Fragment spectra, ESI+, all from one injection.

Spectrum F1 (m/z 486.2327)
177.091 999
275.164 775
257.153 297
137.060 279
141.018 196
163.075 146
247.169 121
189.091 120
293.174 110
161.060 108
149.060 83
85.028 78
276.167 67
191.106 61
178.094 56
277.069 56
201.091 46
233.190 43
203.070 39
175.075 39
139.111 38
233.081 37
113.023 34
C23H36NO10+; most likely C23H32O10 as [M+NH4]+. No structure assigned. Estimated probability 0.98. It comes off at 4.1 min.
Peak formulas, by exact mass: m/z 293.174 C17H25O4+; m/z 275.164 C17H23O3+; m/z 257.153 C17H21O2+; m/z 247.169 C16H23O2+; m/z 233.190 C16H25O+; m/z 201.091 C13H13O2+; m/z 191.106 C12H15O2+; m/z 189.091 C12H13O2+; m/z 177.091 C11H13O2+; m/z 163.075 C10H11O2+; m/z 161.060 C10H9O2+; m/z 149.060 C9H9O2+; m/z 141.018 C6H5O4+; m/z 137.060 C8H9O2+; m/z 85.028 C4H5O2+

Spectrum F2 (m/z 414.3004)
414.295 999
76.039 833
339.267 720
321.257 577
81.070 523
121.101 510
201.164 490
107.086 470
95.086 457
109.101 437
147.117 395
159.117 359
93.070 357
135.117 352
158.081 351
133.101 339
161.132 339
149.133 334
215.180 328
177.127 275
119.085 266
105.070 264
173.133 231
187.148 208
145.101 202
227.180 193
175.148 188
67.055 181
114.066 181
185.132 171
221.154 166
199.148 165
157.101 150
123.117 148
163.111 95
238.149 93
Composition C26H40NO3+; not identified further. Class: Steroids and steroid derivatives. Estimated probability 1.00. It comes off at 4.2 min.
Peak formulas, by exact mass: m/z 414.295 C26H40NO3+ precursor; m/z 339.267 C24H35O+ loss of C2H5NO2; m/z 321.257 C24H33+ loss of C2H7NO3; m/z 227.180 C17H23+; m/z 221.154 C14H21O2+; m/z 215.180 C16H23+; m/z 201.164 C15H21+; m/z 199.148 C15H19+; m/z 187.148 C14H19+; m/z 185.132 C14H17+; m/z 177.127 C12H17O+; m/z 175.148 C13H19+; m/z 173.133 C13H17+; m/z 163.111 C11H15O+; m/z 161.132 C12H17+; m/z 159.117 C12H15+; m/z 158.081 C7H12NO3+; m/z 157.101 C12H13+; m/z 149.133 C11H17+; m/z 147.117 C11H15+; m/z 145.101 C11H13+; m/z 135.117 C10H15+; m/z 133.101 C10H13+; m/z 123.117 C9H15+; m/z 121.101 C9H13+; m/z 119.085 C9H11+; m/z 109.101 C8H13+; m/z 107.086 C8H11+; m/z 105.070 C8H9+; m/z 95.086 C7H11+; m/z 93.070 C7H9+; m/z 81.070 C6H9+; m/z 76.039 C2H6NO2+; m/z 67.055 C5H7+

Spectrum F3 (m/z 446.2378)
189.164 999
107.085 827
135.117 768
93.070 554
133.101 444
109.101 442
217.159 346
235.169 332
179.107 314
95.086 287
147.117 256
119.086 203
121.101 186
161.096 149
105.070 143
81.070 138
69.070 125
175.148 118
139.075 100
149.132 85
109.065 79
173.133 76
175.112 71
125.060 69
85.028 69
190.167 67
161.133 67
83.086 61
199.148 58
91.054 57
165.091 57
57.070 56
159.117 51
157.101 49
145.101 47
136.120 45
C21H36NO9+; most likely C21H32O9 as [M+NH4]+. No structure assigned. Class: Prenol lipids. Estimated probability 0.97. It comes off at 4.1 min.
Peak formulas, by exact mass: m/z 235.169 C15H23O2+; m/z 217.159 C15H21O+; m/z 199.148 C15H19+; m/z 189.164 C14H21+; m/z 179.107 C11H15O2+; m/z 175.148 C13H19+; m/z 175.112 C12H15O+; m/z 173.133 C13H17+; m/z 165.091 C10H13O2+; m/z 161.133 C12H17+; m/z 161.096 C11H13O+; m/z 159.117 C12H15+; m/z 157.101 C12H13+; m/z 149.132 C11H17+; m/z 147.117 C11H15+; m/z 145.101 C11H13+; m/z 139.075 C8H11O2+; m/z 135.117 C10H15+; m/z 133.101 C10H13+; m/z 125.060 C7H9O2+; m/z 121.101 C9H13+; m/z 119.086 C9H11+; m/z 109.101 C8H13+; m/z 109.065 C7H9O+; m/z 107.085 C8H11+; m/z 105.070 C8H9+; m/z 95.086 C7H11+; m/z 93.070 C7H9+; m/z 91.054 C7H7+; m/z 85.028 C4H5O2+; m/z 83.086 C6H11+; m/z 81.070 C6H9+; m/z 69.070 C5H9+; m/z 57.070 C4H9+

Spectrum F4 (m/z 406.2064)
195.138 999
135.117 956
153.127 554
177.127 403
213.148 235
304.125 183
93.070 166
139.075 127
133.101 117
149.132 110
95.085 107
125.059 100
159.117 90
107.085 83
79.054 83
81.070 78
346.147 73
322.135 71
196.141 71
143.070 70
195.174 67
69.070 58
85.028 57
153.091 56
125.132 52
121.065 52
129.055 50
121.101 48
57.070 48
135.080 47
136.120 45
C18H32NO9+; most likely C18H28O9 as [M+NH4]+. No structure assigned. Estimated probability 0.99. It comes off at 4.1 min.
Peak formulas, by exact mass: m/z 213.148 C12H21O3+; m/z 195.174 C13H23O+; m/z 195.138 C12H19O2+; m/z 177.127 C12H17O+; m/z 159.117 C12H15+; m/z 153.127 C10H17O+; m/z 153.091 C9H13O2+; m/z 149.132 C11H17+; m/z 143.070 C7H11O3+; m/z 139.075 C8H11O2+; m/z 135.117 C10H15+; m/z 135.080 C9H11O+; m/z 133.101 C10H13+; m/z 129.055 C6H9O3+; m/z 125.132 C9H17+; m/z 125.059 C7H9O2+; m/z 121.101 C9H13+; m/z 121.065 C8H9O+; m/z 107.085 C8H11+; m/z 95.085 C7H11+; m/z 93.070 C7H9+; m/z 85.028 C4H5O2+; m/z 81.070 C6H9+; m/z 79.054 C6H7+; m/z 69.070 C5H9+; m/z 57.070 C4H9+

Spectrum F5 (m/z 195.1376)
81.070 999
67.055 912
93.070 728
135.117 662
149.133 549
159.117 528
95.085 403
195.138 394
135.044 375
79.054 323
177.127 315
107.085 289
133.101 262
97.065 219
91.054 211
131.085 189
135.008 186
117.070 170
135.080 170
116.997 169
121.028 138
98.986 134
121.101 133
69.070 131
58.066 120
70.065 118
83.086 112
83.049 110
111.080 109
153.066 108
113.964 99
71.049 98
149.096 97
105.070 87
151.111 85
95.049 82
Formula only (level 4): ion C12H19O2+; adduct uncertain. It comes off at 4.2 min.
Peak formulas, by exact mass: m/z 195.138 C12H19O2+ precursor; m/z 177.127 C12H17O+ loss of H2O; m/z 159.117 C12H15+ loss of 2 H2O; m/z 151.111 C10H15O+ loss of C2H4O; m/z 149.133 C11H17+ loss of CH2O2; m/z 149.096 C10H13O+ loss of C2H6O; m/z 135.117 C10H15+ loss of C2H4O2; m/z 135.080 C9H11O+ loss of C3H8O; m/z 133.101 C10H13+ loss of C2H6O2; m/z 131.085 C10H11+ loss of C2H8O2; m/z 121.101 C9H13+ loss of C3H6O2; m/z 117.070 C9H9+ loss of C3H10O2; m/z 111.080 C7H11O+ loss of C5H8O; m/z 107.085 C8H11+ loss of C4H8O2; m/z 105.070 C8H9+ loss of C4H10O2; m/z 97.065 C6H9O+ loss of C6H10O; m/z 95.085 C7H11+; m/z 95.049 C6H7O+; m/z 93.070 C7H9+; m/z 91.054 C7H7+; m/z 83.086 C6H11+; m/z 83.049 C5H7O+; m/z 81.070 C6H9+; m/z 79.054 C6H7+; m/z 71.049 C4H7O+; m/z 69.070 C5H9+; m/z 67.055 C5H7+

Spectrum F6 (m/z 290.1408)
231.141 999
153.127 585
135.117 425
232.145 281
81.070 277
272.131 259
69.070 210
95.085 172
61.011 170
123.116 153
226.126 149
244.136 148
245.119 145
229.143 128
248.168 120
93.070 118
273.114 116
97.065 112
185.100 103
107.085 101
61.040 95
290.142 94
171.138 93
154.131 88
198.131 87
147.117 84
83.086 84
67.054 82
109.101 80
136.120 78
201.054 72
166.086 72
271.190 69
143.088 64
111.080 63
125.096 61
C13H24NO4S+ fits the precursor and fragments; [M+H]+ of C13H23NO4S. Structure not assigned. It comes off at 4.1 min.
Peak formulas, by exact mass: m/z 290.142 C13H24NO4S+ precursor; m/z 272.131 C13H22NO3S+ loss of H2O; m/z 245.119 C12H21O3S+ loss of CH3NO; m/z 244.136 C12H22NO2S+ loss of CH2O2; m/z 231.141 C12H23O2S+ loss of CHNO2; m/z 229.143 C12H21O4+ loss of CH3NS; m/z 226.126 C12H20NOS+ loss of CH2O2 + H2O; m/z 198.131 C11H20NS+ loss of C2H4O4; m/z 185.100 C10H17OS+; m/z 171.138 C10H19O2+; m/z 166.086 C9H12NO2+; m/z 153.127 C10H17O+; m/z 147.117 C11H15+; m/z 143.088 C8H15S+; m/z 135.117 C10H15+; m/z 125.096 C8H13O+; m/z 123.116 C9H15+; m/z 111.080 C7H11O+; m/z 109.101 C8H13+; m/z 107.085 C8H11+; m/z 97.065 C6H9O+; m/z 95.085 C7H11+; m/z 93.070 C7H9+; m/z 83.086 C6H11+; m/z 81.070 C6H9+; m/z 69.070 C5H9+; m/z 67.054 C5H7+; m/z 61.011 C2H5S+

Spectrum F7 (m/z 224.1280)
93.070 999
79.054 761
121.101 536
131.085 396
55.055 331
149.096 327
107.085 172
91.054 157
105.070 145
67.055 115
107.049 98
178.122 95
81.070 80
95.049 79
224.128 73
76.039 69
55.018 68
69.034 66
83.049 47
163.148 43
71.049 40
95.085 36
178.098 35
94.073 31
Composition C12H18NO3+; not identified further. Class: Carboxylic acids and derivatives. Estimated probability 1.00. It comes off at 4.1 min.
Peak formulas, by exact mass: m/z 224.128 C12H18NO3+ precursor; m/z 178.122 C11H16NO+ loss of CH2O2; m/z 149.096 C10H13O+ loss of C2H5NO2; m/z 131.085 C10H11+ loss of C2H7NO3; m/z 121.101 C9H13+; m/z 107.085 C8H11+; m/z 107.049 C7H7O+; m/z 105.070 C8H9+; m/z 95.049 C6H7O+; m/z 93.070 C7H9+; m/z 91.054 C7H7+; m/z 83.049 C5H7O+; m/z 81.070 C6H9+; m/z 79.054 C6H7+; m/z 76.039 C2H6NO2+; m/z 69.034 C4H5O+; m/z 67.055 C5H7+; m/z 55.055 C4H7+; m/z 55.018 C3H3O+

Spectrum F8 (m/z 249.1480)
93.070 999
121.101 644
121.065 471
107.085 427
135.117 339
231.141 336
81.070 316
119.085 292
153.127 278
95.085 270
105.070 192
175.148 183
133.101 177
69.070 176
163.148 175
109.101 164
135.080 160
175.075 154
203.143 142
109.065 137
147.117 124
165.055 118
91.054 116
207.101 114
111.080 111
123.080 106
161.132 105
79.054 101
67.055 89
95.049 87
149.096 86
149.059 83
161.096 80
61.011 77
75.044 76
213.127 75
Composition C15H21O3+; not identified further. Estimated probability 1.00. It comes off at 4.2 min.
Peak formulas, by exact mass: m/z 213.127 C15H17O+ loss of 2 H2O; m/z 207.101 C12H15O3+ loss of C3H6; m/z 203.143 C14H19O+ loss of CH2O2; m/z 175.148 C13H19+ loss of C2H2O3; m/z 175.075 C11H11O2+ loss of C4H10O; m/z 165.055 C9H9O3+ loss of C6H12; m/z 163.148 C12H19+ loss of C3H2O3; m/z 161.132 C12H17+ loss of C3H4O3; m/z 161.096 C11H13O+ loss of C4H8O2; m/z 153.127 C10H17O+ loss of C5H4O2; m/z 149.096 C10H13O+; m/z 149.059 C9H9O2+; m/z 147.117 C11H15+; m/z 135.117 C10H15+; m/z 135.080 C9H11O+; m/z 133.101 C10H13+; m/z 123.080 C8H11O+; m/z 121.101 C9H13+; m/z 121.065 C8H9O+; m/z 119.085 C9H11+; m/z 111.080 C7H11O+; m/z 109.101 C8H13+; m/z 109.065 C7H9O+; m/z 107.085 C8H11+; m/z 105.070 C8H9+; m/z 95.085 C7H11+; m/z 95.049 C6H7O+; m/z 93.070 C7H9+; m/z 91.054 C7H7+; m/z 81.070 C6H9+; m/z 79.054 C6H7+; m/z 75.044 C3H7O2+; m/z 69.070 C5H9+; m/z 67.055 C5H7+

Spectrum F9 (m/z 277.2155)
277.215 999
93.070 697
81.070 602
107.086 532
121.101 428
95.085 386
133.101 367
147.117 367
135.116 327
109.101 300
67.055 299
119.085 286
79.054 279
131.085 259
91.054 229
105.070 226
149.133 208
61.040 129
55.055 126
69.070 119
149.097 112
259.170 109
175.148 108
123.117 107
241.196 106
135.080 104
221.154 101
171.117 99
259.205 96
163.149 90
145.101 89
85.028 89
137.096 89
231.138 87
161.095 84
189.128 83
Composition C18H29O2+; not identified further. Estimated probability 1.00. It comes off at 4.2 min.
Peak formulas, by exact mass: m/z 277.215 C18H29O2+ precursor; m/z 259.205 C18H27O+ loss of H2O; m/z 221.154 C14H21O2+ loss of C4H8; m/z 189.128 C13H17O+ loss of C5H12O; m/z 175.148 C13H19+; m/z 163.149 C12H19+; m/z 161.095 C11H13O+; m/z 149.133 C11H17+; m/z 149.097 C10H13O+; m/z 147.117 C11H15+; m/z 145.101 C11H13+; m/z 137.096 C9H13O+; m/z 135.116 C10H15+; m/z 135.080 C9H11O+; m/z 133.101 C10H13+; m/z 131.085 C10H11+; m/z 123.117 C9H15+; m/z 121.101 C9H13+; m/z 119.085 C9H11+; m/z 109.101 C8H13+; m/z 107.086 C8H11+; m/z 105.070 C8H9+; m/z 95.085 C7H11+; m/z 93.070 C7H9+; m/z 91.054 C7H7+; m/z 85.028 C4H5O2+; m/z 81.070 C6H9+; m/z 79.054 C6H7+; m/z 69.070 C5H9+; m/z 67.055 C5H7+; m/z 55.055 C4H7+

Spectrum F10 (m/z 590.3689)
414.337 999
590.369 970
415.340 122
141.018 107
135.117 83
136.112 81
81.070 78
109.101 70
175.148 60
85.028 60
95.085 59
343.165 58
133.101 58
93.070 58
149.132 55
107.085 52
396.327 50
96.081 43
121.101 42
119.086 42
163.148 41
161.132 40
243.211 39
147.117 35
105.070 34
C33H52NO8+; most likely C33H51NO8 as [M+H]+. No structure assigned. Class: Steroids and steroid derivatives. Estimated probability 0.91. It comes off at 4.1 min.
Peak formulas, by exact mass: m/z 590.369 C33H52NO8+ precursor; m/z 414.337 C27H44NO2+; m/z 396.327 C27H42NO+; m/z 175.148 C13H19+; m/z 163.148 C12H19+; m/z 161.132 C12H17+; m/z 149.132 C11H17+; m/z 141.018 C6H5O4+; m/z 136.112 C9H14N+; m/z 135.117 C10H15+; m/z 133.101 C10H13+; m/z 121.101 C9H13+; m/z 119.086 C9H11+; m/z 109.101 C8H13+; m/z 107.085 C8H11+; m/z 96.081 C6H10N+; m/z 95.085 C7H11+; m/z 93.070 C7H9+; m/z 85.028 C4H5O2+; m/z 81.070 C6H9+

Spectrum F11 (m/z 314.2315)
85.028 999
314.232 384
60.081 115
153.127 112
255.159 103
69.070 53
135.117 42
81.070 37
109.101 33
[M+H]+ of CAR 10:1, C17H31NO4 (rule-based lipid annotation). Double-bond position and branching are not determined. It comes off at 4.1 min.
Peak formulas, by exact mass: m/z 314.232 C17H32NO4+ precursor; m/z 255.159 C14H23O4+ loss of C3H9N; m/z 153.127 C10H17O+; m/z 135.117 C10H15+; m/z 85.028 C4H5O2+; m/z 69.070 C5H9+; m/z 60.081 C3H10N+

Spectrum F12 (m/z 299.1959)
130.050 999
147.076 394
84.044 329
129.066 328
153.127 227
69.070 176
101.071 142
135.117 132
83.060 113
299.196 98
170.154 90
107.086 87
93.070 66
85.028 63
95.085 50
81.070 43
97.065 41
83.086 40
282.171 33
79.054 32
Composition C15H27N2O4+; not identified further. Class: Carboxylic acids and derivatives. Estimated probability 1.00. It comes off at 4.1 min.
Peak formulas, by exact mass: m/z 299.196 C15H27N2O4+ precursor; m/z 170.154 C10H20NO+; m/z 153.127 C10H17O+; m/z 147.076 C5H11N2O3+; m/z 135.117 C10H15+; m/z 130.050 C5H8NO3+; m/z 129.066 C5H9N2O2+; m/z 107.086 C8H11+; m/z 101.071 C4H9N2O+; m/z 97.065 C6H9O+; m/z 95.085 C7H11+; m/z 93.070 C7H9+; m/z 85.028 C4H5O2+; m/z 84.044 C4H6NO+; m/z 83.060 C4H7N2+; m/z 81.070 C6H9+; m/z 69.070 C5H9+

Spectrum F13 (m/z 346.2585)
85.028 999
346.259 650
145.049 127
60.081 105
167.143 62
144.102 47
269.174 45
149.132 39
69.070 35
Lipid: CAR 11:0;O (C18H35NO5, [M+H]+). Only the carbons, unsaturation and extra oxygens of the chain are known. It comes off at 4.1 min.
Peak formulas, by exact mass: m/z 346.259 C18H36NO5+ precursor; m/z 269.174 C15H25O4+ loss of C3H11NO; m/z 167.143 C11H19O+; m/z 145.049 C6H9O4+; m/z 144.102 C7H14NO2+; m/z 85.028 C4H5O2+; m/z 60.081 C3H10N+

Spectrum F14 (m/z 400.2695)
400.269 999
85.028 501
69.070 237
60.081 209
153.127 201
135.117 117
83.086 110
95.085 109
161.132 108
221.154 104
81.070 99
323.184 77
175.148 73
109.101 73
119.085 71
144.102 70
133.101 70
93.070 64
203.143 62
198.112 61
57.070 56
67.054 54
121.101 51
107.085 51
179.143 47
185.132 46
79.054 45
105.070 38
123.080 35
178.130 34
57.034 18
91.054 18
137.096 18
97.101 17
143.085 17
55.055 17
acylcarnitine; CAR 14:2;O2; C21H37NO6; [M+H]+. Only the carbons, unsaturation and extra oxygens of the chain are known. It comes off at 4.2 min.
Peak formulas, by exact mass: m/z 400.269 C21H38NO6+ precursor; m/z 323.184 C18H27O5+ loss of C3H11NO; m/z 221.154 C14H21O2+; m/z 203.143 C14H19O+; m/z 198.112 C10H16NO3+; m/z 185.132 C14H17+; m/z 179.143 C12H19O+; m/z 175.148 C13H19+; m/z 161.132 C12H17+; m/z 153.127 C10H17O+; m/z 144.102 C7H14NO2+; m/z 135.117 C10H15+; m/z 133.101 C10H13+; m/z 123.080 C8H11O+; m/z 121.101 C9H13+; m/z 119.085 C9H11+; m/z 109.101 C8H13+; m/z 107.085 C8H11+; m/z 105.070 C8H9+; m/z 95.085 C7H11+; m/z 93.070 C7H9+; m/z 85.028 C4H5O2+; m/z 83.086 C6H11+; m/z 81.070 C6H9+; m/z 79.054 C6H7+; m/z 69.070 C5H9+; m/z 67.054 C5H7+; m/z 60.081 C3H10N+; m/z 57.070 C4H9+

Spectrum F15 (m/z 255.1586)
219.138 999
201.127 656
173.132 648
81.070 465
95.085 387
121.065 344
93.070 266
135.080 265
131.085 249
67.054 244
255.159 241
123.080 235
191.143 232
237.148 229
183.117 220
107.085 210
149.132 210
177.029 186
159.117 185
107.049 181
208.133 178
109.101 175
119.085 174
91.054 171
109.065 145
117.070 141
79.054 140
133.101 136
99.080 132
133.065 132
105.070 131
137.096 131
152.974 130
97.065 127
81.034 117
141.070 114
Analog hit: FA 18:2;O3 | [M+H-H2O]+ | delta -56.0626 | -C4H8. (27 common, 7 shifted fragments) That gives C14H23O4+. The link is tentative. It comes off at 4.2 min.
Peak formulas, by exact mass: m/z 255.159 C14H23O4+ precursor; m/z 237.148 C14H21O3+ loss of H2O; m/z 219.138 C14H19O2+ loss of 2 H2O; m/z 201.127 C14H17O+ loss of 3 H2O; m/z 183.117 C14H15+ loss of H8O4; m/z 173.132 C13H17+ loss of CH6O4; m/z 159.117 C12H15+ loss of C2H8O4; m/z 149.132 C11H17+; m/z 137.096 C9H13O+; m/z 135.080 C9H11O+; m/z 133.101 C10H13+; m/z 131.085 C10H11+; m/z 123.080 C8H11O+; m/z 121.065 C8H9O+; m/z 119.085 C9H11+; m/z 117.070 C9H9+; m/z 109.101 C8H13+; m/z 109.065 C7H9O+; m/z 107.085 C8H11+; m/z 107.049 C7H7O+; m/z 105.070 C8H9+; m/z 97.065 C6H9O+; m/z 95.085 C7H11+; m/z 93.070 C7H9+; m/z 91.054 C7H7+; m/z 81.070 C6H9+; m/z 81.034 C5H5O+; m/z 79.054 C6H7+; m/z 67.054 C5H7+

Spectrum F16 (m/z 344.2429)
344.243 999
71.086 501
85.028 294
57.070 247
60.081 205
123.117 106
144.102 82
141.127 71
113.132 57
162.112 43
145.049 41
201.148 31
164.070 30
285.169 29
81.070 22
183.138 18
Lipid: CAR 11:1;O (C18H33NO5, [M+H]+). It comes off at 4.2 min.
Peak formulas, by exact mass: m/z 344.243 C18H34NO5+ precursor; m/z 285.169 C15H25O5+ loss of C3H9N; m/z 201.148 C11H21O3+; m/z 164.070 C9H10NO2+; m/z 162.112 C7H16NO3+; m/z 145.049 C6H9O4+; m/z 144.102 C7H14NO2+; m/z 141.127 C9H17O+; m/z 123.117 C9H15+; m/z 113.132 C8H17+; m/z 85.028 C4H5O2+; m/z 81.070 C6H9+; m/z 71.086 C5H11+; m/z 60.081 C3H10N+; m/z 57.070 C4H9+

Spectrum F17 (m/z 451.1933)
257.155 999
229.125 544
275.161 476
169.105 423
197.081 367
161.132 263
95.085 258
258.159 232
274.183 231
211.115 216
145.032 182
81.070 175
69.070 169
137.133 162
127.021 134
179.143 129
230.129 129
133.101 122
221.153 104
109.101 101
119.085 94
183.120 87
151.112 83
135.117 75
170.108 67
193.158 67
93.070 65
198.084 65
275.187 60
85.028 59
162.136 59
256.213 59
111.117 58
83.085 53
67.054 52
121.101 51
C21H32NaO9+; most likely C21H32O9 as [M+Na]+. No structure assigned. Estimated probability 0.92. It comes off at 4.1 min.
Peak formulas, by exact mass: m/z 275.161 C15H24NaO3+; m/z 257.155 C17H21O2+; m/z 221.153 C14H21O2+; m/z 197.081 C10H13O4+; m/z 193.158 C13H21O+; m/z 179.143 C12H19O+; m/z 161.132 C12H17+; m/z 151.112 C10H15O+; m/z 137.133 C10H17+; m/z 135.117 C10H15+; m/z 133.101 C10H13+; m/z 121.101 C9H13+; m/z 119.085 C9H11+; m/z 111.117 C8H15+; m/z 109.101 C8H13+; m/z 95.085 C7H11+; m/z 93.070 C7H9+; m/z 85.028 C4H5O2+; m/z 83.085 C6H11+; m/z 81.070 C6H9+; m/z 69.070 C5H9+; m/z 67.054 C5H7+

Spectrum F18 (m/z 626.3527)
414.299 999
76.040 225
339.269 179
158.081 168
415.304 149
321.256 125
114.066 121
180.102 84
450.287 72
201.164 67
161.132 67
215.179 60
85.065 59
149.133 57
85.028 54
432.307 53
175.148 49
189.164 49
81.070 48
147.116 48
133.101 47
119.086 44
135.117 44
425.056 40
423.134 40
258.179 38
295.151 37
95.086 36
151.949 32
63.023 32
C32H52NO11+; most likely C32H51NO11 as [M+H]+. No structure assigned. Class: Steroids and steroid derivatives. Estimated probability 0.93. It comes off at 4.2 min.
Structure candidates for C32H51NO11 [M+H]+, most likely first: Glycochenodeoxycholic acid 3-glucuronide, CC(CCC(=O)NCC(=O)O)C1CCC2C3C(O)CC4CC(OC5OC(C(=O)O)C(O)C(O)C5O)CCC4(C)C3CCC12C (17%); CC(CCC(=O)NCC(=O)O)C1CCC2C3CCC4CC(OC5OC(C(=O)O)C(O)C(O)C5O)CCC4(C)C3CC(O)C12C (in silico) (12%); other (71%)
Peak formulas, by exact mass: m/z 450.287 C25H40NO6+; m/z 414.299 C26H40NO3+; m/z 339.269 C24H35O+; m/z 215.179 C16H23+; m/z 201.164 C15H21+; m/z 189.164 C14H21+; m/z 180.102 C10H14NO2+; m/z 175.148 C13H19+; m/z 161.132 C12H17+; m/z 158.081 C7H12NO3+; m/z 149.133 C11H17+; m/z 147.116 C11H15+; m/z 135.117 C10H15+; m/z 133.101 C10H13+; m/z 119.086 C9H11+; m/z 85.065 C5H9O+; m/z 85.028 C4H5O2+; m/z 81.070 C6H9+; m/z 76.040 C2H6NO2+

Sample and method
Source: Homo sapiens
Instrument: Q Exactive
Preparation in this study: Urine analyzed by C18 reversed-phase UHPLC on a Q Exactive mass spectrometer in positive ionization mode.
Method: C18 RP-UHPLC positive mode, Q Exactive
Clinical group: healthy
Material: urine
Study: SEED Grants - - Urine
